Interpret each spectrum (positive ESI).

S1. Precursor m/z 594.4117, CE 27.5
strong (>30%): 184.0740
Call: C30H61NO8P+; most likely C30H60NO8P as [M+H]+. No structure assigned. Likely class: Glycerophospholipids. Estimated probability 0.92. Retention 256 s.
Peak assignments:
  184.0740: C5H15NO4P+

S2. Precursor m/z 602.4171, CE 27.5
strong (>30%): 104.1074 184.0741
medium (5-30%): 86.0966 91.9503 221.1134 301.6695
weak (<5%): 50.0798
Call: lysophosphatidylcholine; LPC 24:3; C32H60NO7P; [M+H]+. Retention 268 s.
Peak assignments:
  86.0966: C5H12N+
  104.1074: C5H14NO+
  184.0741: C5H15NO4P+

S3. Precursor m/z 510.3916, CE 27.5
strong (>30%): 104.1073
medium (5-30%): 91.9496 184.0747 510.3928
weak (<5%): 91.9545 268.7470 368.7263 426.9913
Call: C26H57NO6P+; most likely C26H56NO6P as [M+H]+. No structure assigned. Likely class: Glycerophospholipids. Estimated probability 0.97. Retention 288 s.
Peak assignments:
  104.1073: C5H14NO+
  184.0747: C5H15NO4P+
  510.3928: precursor

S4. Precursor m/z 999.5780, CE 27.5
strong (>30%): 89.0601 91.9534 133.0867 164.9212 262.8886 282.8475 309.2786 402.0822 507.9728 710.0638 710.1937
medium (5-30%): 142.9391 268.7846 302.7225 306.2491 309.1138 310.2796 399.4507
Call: No confident match or formula. Retention 309 s.

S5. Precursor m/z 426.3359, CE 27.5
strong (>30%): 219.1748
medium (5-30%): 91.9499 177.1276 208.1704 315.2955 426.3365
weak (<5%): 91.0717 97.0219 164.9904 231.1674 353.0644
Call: The ion is C28H44NO2+. Likely class: Benzene and substituted derivatives. Estimated probability 0.99. Retention 318 s.
Peak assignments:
  177.1276: C12H17O+
  208.1704: C13H22NO+
  219.1748: C15H23O+
  426.3365: precursor

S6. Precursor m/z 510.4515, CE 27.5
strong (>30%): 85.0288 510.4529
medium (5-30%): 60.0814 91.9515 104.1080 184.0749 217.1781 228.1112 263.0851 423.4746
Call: The ion is C31H60NO4+. Likely class: Fatty Acyls. Estimated probability 0.98. Retention 334 s.
Peak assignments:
  60.0814: C3H10N+
  85.0288: C4H5O2+
  104.1080: C5H14NO+
  510.4529: precursor

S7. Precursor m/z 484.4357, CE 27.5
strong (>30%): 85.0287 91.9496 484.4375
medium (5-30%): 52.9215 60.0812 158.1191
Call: The ion is C29H58NO4+. Likely class: Fatty Acyls. Estimated probability 0.97. Retention 337 s.
Peak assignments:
  60.0812: C3H10N+
  85.0287: C4H5O2+
  158.1191: C8H16NO2+
  484.4375: precursor

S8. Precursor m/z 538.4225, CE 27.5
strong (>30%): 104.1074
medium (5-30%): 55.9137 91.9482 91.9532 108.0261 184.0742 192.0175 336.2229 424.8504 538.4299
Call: C28H61NO6P+; most likely C28H60NO6P as [M+H]+. No structure assigned. Likely class: Glycerophospholipids. Estimated probability 0.95. Retention 347 s.
Peak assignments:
  104.1074: C5H14NO+
  184.0742: C5H15NO4P+
  538.4299: precursor
Ranked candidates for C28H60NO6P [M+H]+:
  12% CC(C)CCCC(C)CCCC(C)CCCC(C)CCC(OP(=O)([O-])OCC[N+](C)(C)C)C(O)CO
  5% CCCCCCCCCCCCCCCCCCOCC(COP(=O)([O-])OCC[N+](C)(C)C)OCC
  83% other

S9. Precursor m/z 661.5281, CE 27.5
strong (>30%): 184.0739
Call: Lipid SM 31:1;O2 (C36H73N2O6P, [M+H]+); chains and positions are not fixed. Estimated probability 1.00. Retention 375 s.
Peak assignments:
  184.0739: C5H15NO4P+

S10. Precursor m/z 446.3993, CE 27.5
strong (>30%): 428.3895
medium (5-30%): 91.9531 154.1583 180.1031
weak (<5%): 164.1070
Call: The ion is C29H52NO2+. Estimated probability 0.99. Retention 382 s.
Peak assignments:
  164.1070: C10H14NO+
  180.1031: C10H14NO2+
  428.3895: C29H50NO+ (H2O lost)

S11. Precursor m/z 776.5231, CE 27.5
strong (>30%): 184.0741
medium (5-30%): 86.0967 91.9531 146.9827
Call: C44H75NO8P+; most likely C44H74NO8P as [M+H]+. No structure assigned. Likely class: Glycerophospholipids. Estimated probability 0.97. Retention 400 s.
Peak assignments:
  86.0967: C5H12N+
  184.0741: C5H15NO4P+

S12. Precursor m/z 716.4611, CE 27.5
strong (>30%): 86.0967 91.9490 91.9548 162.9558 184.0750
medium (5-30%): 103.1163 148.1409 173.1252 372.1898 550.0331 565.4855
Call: Lipid PC 28:0 (C36H72NO8P, [M+K]+); chains and positions are not fixed. Another ion of the same compound would help confirm this. Estimated probability 0.91. Retention 426 s.
Peak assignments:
  86.0967: C5H12N+
  162.9558: C2H5KO4P+

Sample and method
Instrument: Thermo Q Exactive Orbitrap
Run type: pooled QC
Run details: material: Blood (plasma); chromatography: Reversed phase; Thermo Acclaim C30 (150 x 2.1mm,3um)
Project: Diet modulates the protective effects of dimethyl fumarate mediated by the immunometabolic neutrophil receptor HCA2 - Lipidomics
